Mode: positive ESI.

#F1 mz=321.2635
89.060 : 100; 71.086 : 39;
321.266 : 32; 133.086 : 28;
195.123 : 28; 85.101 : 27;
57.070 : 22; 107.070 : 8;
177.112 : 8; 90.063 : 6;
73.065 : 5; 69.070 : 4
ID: The ion is C17H37O5+. Likely class: Organooxygen compounds. (p = 1.00). Eluted at 31.0 min.
Peak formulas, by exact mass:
- 57.070 C4H9+
- 69.070 C5H9+
- 71.086 C5H11+
- 73.065 C4H9O+
- 85.101 C6H13+
- 107.070 C4H11O3+
- 195.123 C8H19O5+ loss of C9H18
- 321.266 C17H37O5+ (precursor)

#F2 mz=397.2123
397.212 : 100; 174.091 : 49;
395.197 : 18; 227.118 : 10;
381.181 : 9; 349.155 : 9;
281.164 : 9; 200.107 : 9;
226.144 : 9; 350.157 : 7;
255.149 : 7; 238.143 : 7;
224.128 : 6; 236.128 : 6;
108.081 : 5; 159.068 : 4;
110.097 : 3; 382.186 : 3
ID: Likely formula C23H28N2O4 ([M+H]+, ion C23H29N2O4+). (p = 0.93). Eluted at 30.8 min.
Structure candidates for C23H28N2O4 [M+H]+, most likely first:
- Paynantheine, C=CC1CN2CCc3c([nH]c4cccc(OC)c34)C2CC1C(=COC)C(=O)OC, p=0.45
- not listed, p=0.55
Peak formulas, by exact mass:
- 108.081 C7H10N+
- 110.097 C7H12N+
- 174.091 C11H12NO+
- 200.107 C13H14NO+ loss of C10H15NO3
- 224.128 C12H18NO3+ loss of C11H11NO
- 226.144 C12H20NO3+ loss of C11H9NO
- 227.118 C14H15N2O+ loss of C9H14O3
- 236.128 C13H18NO3+ loss of C10H11NO
- 238.143 C13H20NO3+ loss of C10H9NO
- 255.149 C16H19N2O+ loss of C7H10O3
- 281.164 C18H21N2O+ loss of C5H8O3
- 349.155 C21H21N2O3+ loss of C2H8O
- 381.181 C22H25N2O4+ loss of CH4
- 397.212 C23H29N2O4+ (precursor)

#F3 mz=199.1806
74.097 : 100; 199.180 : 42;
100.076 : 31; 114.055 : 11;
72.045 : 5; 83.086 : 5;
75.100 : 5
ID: Likely formula C11H22N2O ([M+H]+, ion C11H23N2O+). Likely class: Organic carbonic acids and derivatives. (p = 0.94). Eluted at 30.8 min.
Structure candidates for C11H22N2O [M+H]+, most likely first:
- 3-cyclohexyl-1,1-diethylurea, CCN(CC)C(=O)NC1CCCCC1, p=0.20
- not listed, p=0.80
Peak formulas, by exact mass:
- 72.045 C3H6NO+ loss of C8H17N
- 74.097 C4H12N+ loss of C7H11NO
- 83.086 C6H11+ loss of C5H12N2O
- 100.076 C5H10NO+ loss of C6H13N
- 199.180 C11H23N2O+ (precursor)

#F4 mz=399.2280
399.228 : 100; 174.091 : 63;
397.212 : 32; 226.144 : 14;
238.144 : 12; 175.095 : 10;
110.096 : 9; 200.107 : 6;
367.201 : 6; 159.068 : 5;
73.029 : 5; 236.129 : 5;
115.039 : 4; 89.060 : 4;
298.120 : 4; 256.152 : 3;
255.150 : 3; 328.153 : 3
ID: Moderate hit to Mitragynine, CCC1CN2CCc3c([nH]c4cccc(OC)c34)C2CC1C(=COC)C(=O)OC; C23H30N2O4 as [M+H]+. The formula is firmer than the structure. Class: Alkaloids and derivatives > Corynanthean-type alkaloids. Eluted at 31.0 min.
Peak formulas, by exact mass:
- 110.096 C7H12N+
- 174.091 C11H12NO+
- 200.107 C13H14NO+ loss of C10H17NO3
- 226.144 C12H20NO3+ loss of C11H11NO
- 238.144 C13H20NO3+ loss of C10H11NO
- 328.153 C19H22NO4+ loss of C4H9N
- 367.201 C22H27N2O3+ loss of CH4O
- 399.228 C23H31N2O4+ (precursor)

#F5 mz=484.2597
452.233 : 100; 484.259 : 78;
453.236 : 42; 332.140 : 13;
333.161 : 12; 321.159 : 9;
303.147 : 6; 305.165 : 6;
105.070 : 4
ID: Likely formula C30H33N3O3 ([M+H]+, ion C30H34N3O3+). (p = 0.94). Eluted at 31.2 min.
Peak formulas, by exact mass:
- 105.070 C8H9+
- 305.165 C20H21N2O+ loss of C10H13NO2
- 321.159 C20H21N2O2+ loss of C10H13NO
- 332.140 C20H18N3O2+ loss of C10H16O
- 333.161 C21H21N2O2+ loss of C9H13NO
- 452.233 C29H30N3O2+ loss of CH4O
- 484.259 C30H34N3O3+ (precursor)

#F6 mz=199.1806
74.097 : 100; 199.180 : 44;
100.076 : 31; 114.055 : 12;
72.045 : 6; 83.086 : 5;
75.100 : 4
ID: Likely formula C11H22N2O ([M+H]+, ion C11H23N2O+). Likely class: Organic carbonic acids and derivatives. (p = 0.94). Eluted at 31.2 min.
Structure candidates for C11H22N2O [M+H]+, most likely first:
- 3-cyclohexyl-1,1-diethylurea, CCN(CC)C(=O)NC1CCCCC1, p=0.20
- not listed, p=0.80
Peak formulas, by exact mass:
- 72.045 C3H6NO+ loss of C8H17N
- 74.097 C4H12N+ loss of C7H11NO
- 83.086 C6H11+ loss of C5H12N2O
- 100.076 C5H10NO+ loss of C6H13N
- 199.180 C11H23N2O+ (precursor)

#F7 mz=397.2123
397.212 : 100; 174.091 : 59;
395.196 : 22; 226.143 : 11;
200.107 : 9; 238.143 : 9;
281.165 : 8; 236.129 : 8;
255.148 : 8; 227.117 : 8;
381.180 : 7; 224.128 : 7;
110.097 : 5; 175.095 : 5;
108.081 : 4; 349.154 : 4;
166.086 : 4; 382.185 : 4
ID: Likely formula C23H28N2O4 ([M+H]+, ion C23H29N2O4+). (p = 0.93). Eluted at 30.9 min.
Structure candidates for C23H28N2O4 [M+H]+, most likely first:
- Paynantheine, C=CC1CN2CCc3c([nH]c4cccc(OC)c34)C2CC1C(=COC)C(=O)OC, p=0.45
- not listed, p=0.55
Peak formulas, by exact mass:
- 108.081 C7H10N+
- 110.097 C7H12N+
- 166.086 C9H12NO2+
- 174.091 C11H12NO+
- 200.107 C13H14NO+ loss of C10H15NO3
- 224.128 C12H18NO3+ loss of C11H11NO
- 226.143 C12H20NO3+ loss of C11H9NO
- 227.117 C14H15N2O+ loss of C9H14O3
- 236.129 C13H18NO3+ loss of C10H11NO
- 238.143 C13H20NO3+ loss of C10H9NO
- 255.148 C16H19N2O+ loss of C7H10O3
- 281.165 C18H21N2O+ loss of C5H8O3
- 349.154 C21H21N2O3+ loss of C2H8O
- 381.180 C22H25N2O4+ loss of CH4
- 397.212 C23H29N2O4+ (precursor)

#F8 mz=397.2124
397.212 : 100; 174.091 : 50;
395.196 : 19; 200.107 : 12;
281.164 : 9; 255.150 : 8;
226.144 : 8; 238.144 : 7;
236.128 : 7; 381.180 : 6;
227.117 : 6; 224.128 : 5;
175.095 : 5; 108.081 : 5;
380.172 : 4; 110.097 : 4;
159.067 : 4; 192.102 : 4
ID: Likely formula C23H28N2O4 ([M+H]+, ion C23H29N2O4+). (p = 0.93). Eluted at 31.1 min.
Structure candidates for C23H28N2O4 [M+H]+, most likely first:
- Paynantheine, C=CC1CN2CCc3c([nH]c4cccc(OC)c34)C2CC1C(=COC)C(=O)OC, p=0.45
- not listed, p=0.55
Peak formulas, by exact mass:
- 108.081 C7H10N+
- 110.097 C7H12N+
- 174.091 C11H12NO+
- 192.102 C11H14NO2+
- 200.107 C13H14NO+ loss of C10H15NO3
- 224.128 C12H18NO3+ loss of C11H11NO
- 226.144 C12H20NO3+ loss of C11H9NO
- 227.117 C11H17NO4+•
- 236.128 C13H18NO3+ loss of C10H11NO
- 238.144 C13H20NO3+ loss of C10H9NO
- 255.150 C16H19N2O+ loss of C7H10O3
- 281.164 C18H21N2O+ loss of C5H8O3
- 381.180 C22H25N2O4+ loss of CH4
- 397.212 C23H29N2O4+ (precursor)

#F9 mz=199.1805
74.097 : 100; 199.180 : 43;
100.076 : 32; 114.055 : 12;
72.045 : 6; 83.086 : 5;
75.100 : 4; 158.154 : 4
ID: Likely formula C11H22N2O ([M+H]+, ion C11H23N2O+). Likely class: Organic carbonic acids and derivatives. (p = 0.94). Eluted at 30.8 min.
Structure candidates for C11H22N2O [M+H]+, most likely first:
- 3-cyclohexyl-1,1-diethylurea, CCN(CC)C(=O)NC1CCCCC1, p=0.20
- not listed, p=0.80
Peak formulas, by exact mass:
- 72.045 C3H6NO+ loss of C8H17N
- 74.097 C4H12N+ loss of C7H11NO
- 83.086 C6H11+ loss of C5H12N2O
- 100.076 C5H10NO+ loss of C6H13N
- 158.154 C9H20NO+ loss of C2H3N
- 199.180 C11H23N2O+ (precursor)

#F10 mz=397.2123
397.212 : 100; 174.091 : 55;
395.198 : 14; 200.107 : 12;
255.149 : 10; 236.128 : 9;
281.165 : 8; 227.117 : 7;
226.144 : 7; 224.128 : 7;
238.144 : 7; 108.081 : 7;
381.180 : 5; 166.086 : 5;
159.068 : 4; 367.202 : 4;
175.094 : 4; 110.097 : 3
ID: Likely formula C23H28N2O4 ([M+H]+, ion C23H29N2O4+). (p = 0.94). Eluted at 31.0 min.
Structure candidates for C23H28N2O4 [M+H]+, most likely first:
- Paynantheine, C=CC1CN2CCc3c([nH]c4cccc(OC)c34)C2CC1C(=COC)C(=O)OC, p=0.46
- not listed, p=0.54
Peak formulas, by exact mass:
- 108.081 C7H10N+
- 110.097 C7H12N+
- 166.086 C9H12NO2+
- 174.091 C11H12NO+
- 200.107 C13H14NO+ loss of C10H15NO3
- 224.128 C12H18NO3+ loss of C11H11NO
- 226.144 C12H20NO3+ loss of C11H9NO
- 227.117 C14H15N2O+ loss of C9H14O3
- 236.128 C13H18NO3+ loss of C10H11NO
- 238.144 C13H20NO3+ loss of C10H9NO
- 255.149 C16H19N2O+ loss of C7H10O3
- 281.165 C18H21N2O+ loss of C5H8O3
- 367.202 C22H27N2O3+ loss of CH2O
- 381.180 C22H25N2O4+ loss of CH4
- 397.212 C23H29N2O4+ (precursor)

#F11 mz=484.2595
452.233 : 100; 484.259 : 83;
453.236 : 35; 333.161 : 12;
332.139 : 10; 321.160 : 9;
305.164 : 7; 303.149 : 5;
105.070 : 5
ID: Likely formula C30H33N3O3 ([M+H]+, ion C30H34N3O3+). (p = 0.95). Eluted at 31.3 min.
Peak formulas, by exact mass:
- 105.070 C8H9+
- 303.149 C20H19N2O+ loss of C10H15NO2
- 305.164 C20H21N2O+ loss of C10H13NO2
- 321.160 C20H21N2O2+ loss of C10H13NO
- 332.139 C20H18N3O2+ loss of C10H16O
- 333.161 C21H21N2O2+ loss of C9H13NO
- 452.233 C29H30N3O2+ loss of CH4O
- 484.259 C30H34N3O3+ (precursor)

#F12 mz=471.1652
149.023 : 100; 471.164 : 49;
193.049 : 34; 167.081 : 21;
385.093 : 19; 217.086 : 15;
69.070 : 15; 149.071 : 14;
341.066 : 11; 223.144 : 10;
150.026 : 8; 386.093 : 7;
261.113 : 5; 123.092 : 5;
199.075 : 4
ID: The ion is C25H27O9+. Another ion of the same compound would help confirm this. (p = 0.96). Eluted at 31.1 min.
Peak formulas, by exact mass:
- 69.070 C5H9+
- 149.023 C8H5O3+
- 193.049 C10H9O4+
- 199.075 C13H11O2+
- 217.086 C13H13O3+
- 261.113 C15H17O4+
- 341.066 C18H13O7+ loss of C7H14O2
- 385.093 C20H17O8+ loss of C5H10O
- 471.164 C25H27O9+ (precursor)

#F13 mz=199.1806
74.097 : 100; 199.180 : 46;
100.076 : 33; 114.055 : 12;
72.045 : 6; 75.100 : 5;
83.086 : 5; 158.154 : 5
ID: Likely formula C11H22N2O ([M+H]+, ion C11H23N2O+). Likely class: Organic carbonic acids and derivatives. (p = 0.94). Eluted at 31.0 min.
Structure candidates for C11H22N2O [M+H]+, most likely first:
- 3-cyclohexyl-1,1-diethylurea, CCN(CC)C(=O)NC1CCCCC1, p=0.20
- not listed, p=0.80
Peak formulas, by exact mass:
- 72.045 C3H6NO+ loss of C8H17N
- 74.097 C4H12N+ loss of C7H11NO
- 83.086 C6H11+ loss of C5H12N2O
- 100.076 C5H10NO+ loss of C6H13N
- 158.154 C9H20NO+ loss of C2H3N
- 199.180 C11H23N2O+ (precursor)

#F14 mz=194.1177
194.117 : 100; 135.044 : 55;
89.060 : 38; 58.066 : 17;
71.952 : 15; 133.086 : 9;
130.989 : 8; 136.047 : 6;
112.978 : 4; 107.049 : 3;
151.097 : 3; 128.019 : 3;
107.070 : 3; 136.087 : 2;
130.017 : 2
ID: The ion is C11H16NO2+. (p = 1.00). Eluted at 31.0 min.
Structure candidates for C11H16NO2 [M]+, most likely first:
- (4-carboxyphenyl)methyl-trimethylazanium, C[N+](C)(C)Cc1ccc(C(=O)O)cc1, p=0.23
- not listed, p=0.77
Peak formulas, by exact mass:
- 58.066 C3H8N+ loss of C8H8O2
- 107.049 C7H7O+ loss of C4H9NO
- 135.044 C8H7O2+ loss of C3H9N
- 194.117 C11H16NO2+ (precursor)

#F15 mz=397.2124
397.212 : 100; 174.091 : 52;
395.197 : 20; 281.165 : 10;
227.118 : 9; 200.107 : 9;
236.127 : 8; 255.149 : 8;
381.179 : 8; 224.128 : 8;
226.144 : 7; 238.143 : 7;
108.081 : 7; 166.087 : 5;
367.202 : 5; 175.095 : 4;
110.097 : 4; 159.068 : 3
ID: Likely formula C23H28N2O4 ([M+H]+, ion C23H29N2O4+). (p = 0.93). Eluted at 31.0 min.
Structure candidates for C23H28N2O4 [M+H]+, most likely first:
- Paynantheine, C=CC1CN2CCc3c([nH]c4cccc(OC)c34)C2CC1C(=COC)C(=O)OC, p=0.45
- not listed, p=0.55
Peak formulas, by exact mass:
- 108.081 C7H10N+
- 110.097 C7H12N+
- 166.087 C9H12NO2+
- 174.091 C11H12NO+
- 200.107 C13H14NO+ loss of C10H15NO3
- 224.128 C12H18NO3+ loss of C11H11NO
- 226.144 C12H20NO3+ loss of C11H9NO
- 227.118 C14H15N2O+ loss of C9H14O3
- 236.127 C13H18NO3+ loss of C10H11NO
- 238.143 C13H20NO3+ loss of C10H9NO
- 255.149 C16H19N2O+ loss of C7H10O3
- 281.165 C18H21N2O+ loss of C5H8O3
- 367.202 C22H27N2O3+ loss of CH2O
- 397.212 C23H29N2O4+ (precursor)

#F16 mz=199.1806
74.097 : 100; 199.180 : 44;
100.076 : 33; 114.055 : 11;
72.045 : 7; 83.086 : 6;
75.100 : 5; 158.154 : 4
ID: Likely formula C11H22N2O ([M+H]+, ion C11H23N2O+). (p = 0.95). Eluted at 31.0 min.
Structure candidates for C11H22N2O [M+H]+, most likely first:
- 3-cyclohexyl-1,1-diethylurea, CCN(CC)C(=O)NC1CCCCC1, p=0.20
- not listed, p=0.80
Peak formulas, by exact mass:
- 72.045 C3H6NO+ loss of C8H17N
- 74.097 C4H12N+ loss of C7H11NO
- 83.086 C6H11+ loss of C5H12N2O
- 100.076 C5H10NO+ loss of C6H13N
- 158.154 C9H20NO+ loss of C2H3N
- 199.180 C11H23N2O+ (precursor)

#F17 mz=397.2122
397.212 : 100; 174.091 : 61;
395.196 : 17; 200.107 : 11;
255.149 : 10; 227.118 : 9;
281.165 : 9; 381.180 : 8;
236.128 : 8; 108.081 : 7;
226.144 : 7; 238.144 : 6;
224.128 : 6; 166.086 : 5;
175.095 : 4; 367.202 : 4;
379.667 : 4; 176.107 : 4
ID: Likely formula C23H28N2O4 ([M+H]+, ion C23H29N2O4+). (p = 0.93). Eluted at 31.2 min.
Structure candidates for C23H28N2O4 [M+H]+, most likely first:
- Paynantheine, C=CC1CN2CCc3c([nH]c4cccc(OC)c34)C2CC1C(=COC)C(=O)OC, p=0.45
- not listed, p=0.55
Peak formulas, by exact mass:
- 108.081 C7H10N+
- 166.086 C9H12NO2+
- 174.091 C11H12NO+
- 176.107 C11H14NO+
- 200.107 C13H14NO+ loss of C10H15NO3
- 224.128 C12H18NO3+ loss of C11H11NO
- 226.144 C12H20NO3+ loss of C11H9NO
- 227.118 C14H15N2O+ loss of C9H14O3
- 236.128 C13H18NO3+ loss of C10H11NO
- 238.144 C13H20NO3+ loss of C10H9NO
- 255.149 C16H19N2O+ loss of C7H10O3
- 281.165 C18H21N2O+ loss of C5H8O3
- 367.202 C22H27N2O3+ loss of CH2O
- 381.180 C22H25N2O4+ loss of CH4
- 397.212 C23H29N2O4+ (precursor)

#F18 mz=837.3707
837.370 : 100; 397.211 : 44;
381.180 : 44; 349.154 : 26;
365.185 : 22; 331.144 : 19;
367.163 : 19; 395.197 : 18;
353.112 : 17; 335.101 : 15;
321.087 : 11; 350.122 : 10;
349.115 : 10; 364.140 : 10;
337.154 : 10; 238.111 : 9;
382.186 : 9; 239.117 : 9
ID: Not annotated. Eluted at 31.0 min.

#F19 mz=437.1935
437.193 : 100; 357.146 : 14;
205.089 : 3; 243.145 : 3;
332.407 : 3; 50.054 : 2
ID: Not annotated. Eluted at 31.3 min.

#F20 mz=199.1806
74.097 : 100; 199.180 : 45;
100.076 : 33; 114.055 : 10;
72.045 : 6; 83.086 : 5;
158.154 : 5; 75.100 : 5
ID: Likely formula C11H22N2O ([M+H]+, ion C11H23N2O+). Likely class: Organic carbonic acids and derivatives. (p = 0.95). Eluted at 30.9 min.
Structure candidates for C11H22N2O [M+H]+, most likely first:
- 3-cyclohexyl-1,1-diethylurea, CCN(CC)C(=O)NC1CCCCC1, p=0.20
- not listed, p=0.80
Peak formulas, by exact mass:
- 72.045 C3H6NO+ loss of C8H17N
- 74.097 C4H12N+ loss of C7H11NO
- 83.086 C6H11+ loss of C5H12N2O
- 100.076 C5H10NO+ loss of C6H13N
- 158.154 C9H20NO+ loss of C2H3N
- 199.180 C11H23N2O+ (precursor)

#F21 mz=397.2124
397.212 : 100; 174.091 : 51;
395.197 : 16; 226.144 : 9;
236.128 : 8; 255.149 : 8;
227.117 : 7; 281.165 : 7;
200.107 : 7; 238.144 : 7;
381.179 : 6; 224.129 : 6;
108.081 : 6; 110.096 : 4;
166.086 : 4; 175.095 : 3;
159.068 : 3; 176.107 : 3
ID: Likely formula C23H28N2O4 ([M+H]+, ion C23H29N2O4+). (p = 0.93). Eluted at 30.9 min.
Structure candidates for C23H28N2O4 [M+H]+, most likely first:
- Paynantheine, C=CC1CN2CCc3c([nH]c4cccc(OC)c34)C2CC1C(=COC)C(=O)OC, p=0.45
- not listed, p=0.55
Peak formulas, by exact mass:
- 108.081 C7H10N+
- 110.096 C7H12N+
- 166.086 C9H12NO2+
- 174.091 C11H12NO+
- 176.107 C11H14NO+
- 200.107 C13H14NO+ loss of C10H15NO3
- 224.129 C12H18NO3+ loss of C11H11NO
- 226.144 C12H20NO3+ loss of C11H9NO
- 227.117 C14H15N2O+ loss of C9H14O3
- 236.128 C13H18NO3+ loss of C10H11NO
- 238.144 C13H20NO3+ loss of C10H9NO
- 255.149 C16H19N2O+ loss of C7H10O3
- 281.165 C18H21N2O+ loss of C5H8O3
- 381.179 C22H25N2O4+ loss of CH4
- 397.212 C23H29N2O4+ (precursor)

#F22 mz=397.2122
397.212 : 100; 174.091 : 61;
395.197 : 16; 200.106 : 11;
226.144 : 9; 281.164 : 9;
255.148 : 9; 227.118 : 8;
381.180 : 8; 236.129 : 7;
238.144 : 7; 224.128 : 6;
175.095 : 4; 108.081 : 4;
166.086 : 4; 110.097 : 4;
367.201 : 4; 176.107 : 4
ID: Likely formula C23H28N2O4 ([M+H]+, ion C23H29N2O4+). (p = 0.94). Eluted at 31.2 min.
Structure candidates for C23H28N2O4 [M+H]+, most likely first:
- Paynantheine, C=CC1CN2CCc3c([nH]c4cccc(OC)c34)C2CC1C(=COC)C(=O)OC, p=0.46
- not listed, p=0.54
Peak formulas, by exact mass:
- 108.081 C7H10N+
- 110.097 C7H12N+
- 166.086 C9H12NO2+
- 174.091 C11H12NO+
- 176.107 C11H14NO+
- 200.106 C13H14NO+ loss of C10H15NO3
- 224.128 C12H18NO3+ loss of C11H11NO
- 226.144 C12H20NO3+ loss of C11H9NO
- 227.118 C14H15N2O+ loss of C9H14O3
- 236.129 C13H18NO3+ loss of C10H11NO
- 238.144 C13H20NO3+ loss of C10H9NO
- 255.148 C16H19N2O+ loss of C7H10O3
- 281.164 C18H21N2O+ loss of C5H8O3
- 367.201 C22H27N2O3+ loss of CH2O
- 381.180 C22H25N2O4+ loss of CH4
- 397.212 C23H29N2O4+ (precursor)

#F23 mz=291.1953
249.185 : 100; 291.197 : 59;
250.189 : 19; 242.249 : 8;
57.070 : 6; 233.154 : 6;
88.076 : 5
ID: The ion is C18H27O3+. (p = 0.98). Eluted at 31.2 min.
Peak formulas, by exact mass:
- 57.070 C4H9+
- 233.154 C15H21O2+ loss of C3H6O
- 249.185 C16H25O2+ loss of C2H2O
- 291.197 C18H27O3+ (precursor)

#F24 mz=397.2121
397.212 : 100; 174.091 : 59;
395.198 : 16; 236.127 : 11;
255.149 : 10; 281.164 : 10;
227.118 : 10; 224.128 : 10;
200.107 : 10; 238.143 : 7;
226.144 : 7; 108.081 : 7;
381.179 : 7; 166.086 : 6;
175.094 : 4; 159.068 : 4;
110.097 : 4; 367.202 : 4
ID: Likely formula C23H28N2O4 ([M+H]+, ion C23H29N2O4+). (p = 0.93). Eluted at 31.3 min.
Structure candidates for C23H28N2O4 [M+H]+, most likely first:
- Paynantheine, C=CC1CN2CCc3c([nH]c4cccc(OC)c34)C2CC1C(=COC)C(=O)OC, p=0.45
- not listed, p=0.55
Peak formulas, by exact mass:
- 108.081 C7H10N+
- 110.097 C7H12N+
- 166.086 C9H12NO2+
- 174.091 C11H12NO+
- 200.107 C13H14NO+ loss of C10H15NO3
- 224.128 C12H18NO3+ loss of C11H11NO
- 226.144 C12H20NO3+ loss of C11H9NO
- 227.118 C14H15N2O+ loss of C9H14O3
- 236.127 C13H18NO3+ loss of C10H11NO
- 238.143 C13H20NO3+ loss of C10H9NO
- 255.149 C16H19N2O+ loss of C7H10O3
- 281.164 C18H21N2O+ loss of C5H8O3
- 367.202 C22H27N2O3+ loss of CH2O
- 381.179 C22H25N2O4+ loss of CH4
- 397.212 C23H29N2O4+ (precursor)

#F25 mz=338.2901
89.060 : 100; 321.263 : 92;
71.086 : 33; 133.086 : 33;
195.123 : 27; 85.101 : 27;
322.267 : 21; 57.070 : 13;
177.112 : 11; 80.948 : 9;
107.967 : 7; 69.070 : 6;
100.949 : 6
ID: Likely formula C17H36O5 ([M+NH4]+, ion C17H40NO5+). Likely class: Organooxygen compounds. (p = 0.98). Eluted at 31.1 min.
Structure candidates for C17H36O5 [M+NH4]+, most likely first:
- 2-[2-[2-(2-nonoxyethoxy)ethoxy]ethoxy]ethanol, CCCCCCCCCOCCOCCOCCOCCO, p=0.29
- 2-[2-[2-[2-(7-methyloctoxy)ethoxy]ethoxy]ethoxy]ethanol, CC(C)CCCCCCOCCOCCOCCOCCO, p=0.18
- 2-[2-[2-[2-(6-methyloctoxy)ethoxy]ethoxy]ethoxy]ethanol, CCC(C)CCCCCOCCOCCOCCOCCO, p=0.09
- not listed, p=0.44
Peak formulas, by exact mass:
- 57.070 C4H9+
- 69.070 C5H9+
- 71.086 C5H11+
- 85.101 C6H13+
- 195.123 C8H19O5+ loss of C9H21N
- 321.263 C17H37O5+ loss of NH3

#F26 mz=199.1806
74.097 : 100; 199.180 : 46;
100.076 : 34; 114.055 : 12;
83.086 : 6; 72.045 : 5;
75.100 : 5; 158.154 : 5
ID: Likely formula C11H22N2O ([M+H]+, ion C11H23N2O+). Likely class: Organic carbonic acids and derivatives. (p = 0.94). Eluted at 31.1 min.
Structure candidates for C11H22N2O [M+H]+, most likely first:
- 3-cyclohexyl-1,1-diethylurea, CCN(CC)C(=O)NC1CCCCC1, p=0.20
- not listed, p=0.80
Peak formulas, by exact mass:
- 72.045 C3H6NO+ loss of C8H17N
- 74.097 C4H12N+ loss of C7H11NO
- 83.086 C6H11+ loss of C5H12N2O
- 100.076 C5H10NO+ loss of C6H13N
- 158.154 C9H20NO+ loss of C2H3N
- 199.180 C11H23N2O+ (precursor)

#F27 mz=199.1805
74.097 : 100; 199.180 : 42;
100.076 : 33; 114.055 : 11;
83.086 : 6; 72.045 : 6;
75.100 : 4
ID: Likely formula C11H22N2O ([M+H]+, ion C11H23N2O+). (p = 0.95). Eluted at 31.3 min.
Structure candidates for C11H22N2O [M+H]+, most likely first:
- 3-cyclohexyl-1,1-diethylurea, CCN(CC)C(=O)NC1CCCCC1, p=0.20
- not listed, p=0.80
Peak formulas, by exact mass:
- 72.045 C3H6NO+ loss of C8H17N
- 74.097 C4H12N+ loss of C7H11NO
- 83.086 C6H11+ loss of C5H12N2O
- 100.076 C5H10NO+ loss of C6H13N
- 199.180 C11H23N2O+ (precursor)

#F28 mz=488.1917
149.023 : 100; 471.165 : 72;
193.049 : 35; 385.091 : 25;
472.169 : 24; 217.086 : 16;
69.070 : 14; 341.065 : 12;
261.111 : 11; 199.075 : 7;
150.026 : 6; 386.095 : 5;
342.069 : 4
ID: Likely formula C25H26O9 ([M+NH4]+, ion C25H30NO9+). (p = 0.92). Eluted at 31.1 min.
Peak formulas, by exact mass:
- 69.070 C5H9+
- 149.023 C8H5O3+
- 193.049 C10H9O4+
- 199.075 C13H11O2+
- 217.086 C13H13O3+
- 261.111 C15H17O4+
- 341.065 C18H13O7+ loss of C7H17NO2
- 385.091 C20H17O8+ loss of C5H13NO
- 471.165 C25H27O9+ loss of NH3

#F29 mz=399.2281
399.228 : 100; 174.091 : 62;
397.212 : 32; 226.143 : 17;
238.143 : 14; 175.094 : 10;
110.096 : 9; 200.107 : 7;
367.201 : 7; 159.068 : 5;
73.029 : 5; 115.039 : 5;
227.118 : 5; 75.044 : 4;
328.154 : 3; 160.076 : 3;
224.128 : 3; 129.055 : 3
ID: C23H30N2O4, [M+H]+: Mitragynine or an isomer (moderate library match). CCC1CN2CCc3c([nH]c4cccc(OC)c34)C2CC1C(=COC)C(=O)OC. Eluted at 31.1 min.
Peak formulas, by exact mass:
- 110.096 C7H12N+
- 129.055 C6H9O3+
- 160.076 C10H10NO+
- 174.091 C11H12NO+
- 200.107 C13H14NO+ loss of C10H17NO3
- 226.143 C12H20NO3+ loss of C11H11NO
- 238.143 C13H20NO3+ loss of C10H11NO
- 328.154 C19H22NO4+ loss of C4H9N
- 367.201 C22H27N2O3+ loss of CH4O
- 399.228 C23H31N2O4+ (precursor)

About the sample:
Organism or sample type: Mitragyna speciosa
Acquired on: Q Exactive Plus
Run details: method: positive mode, Q Exactive Plus; strain: red vein; material: leaf
Project: Mitragyna speciosa alkaloid fraction from MeOH crude extract
Accession: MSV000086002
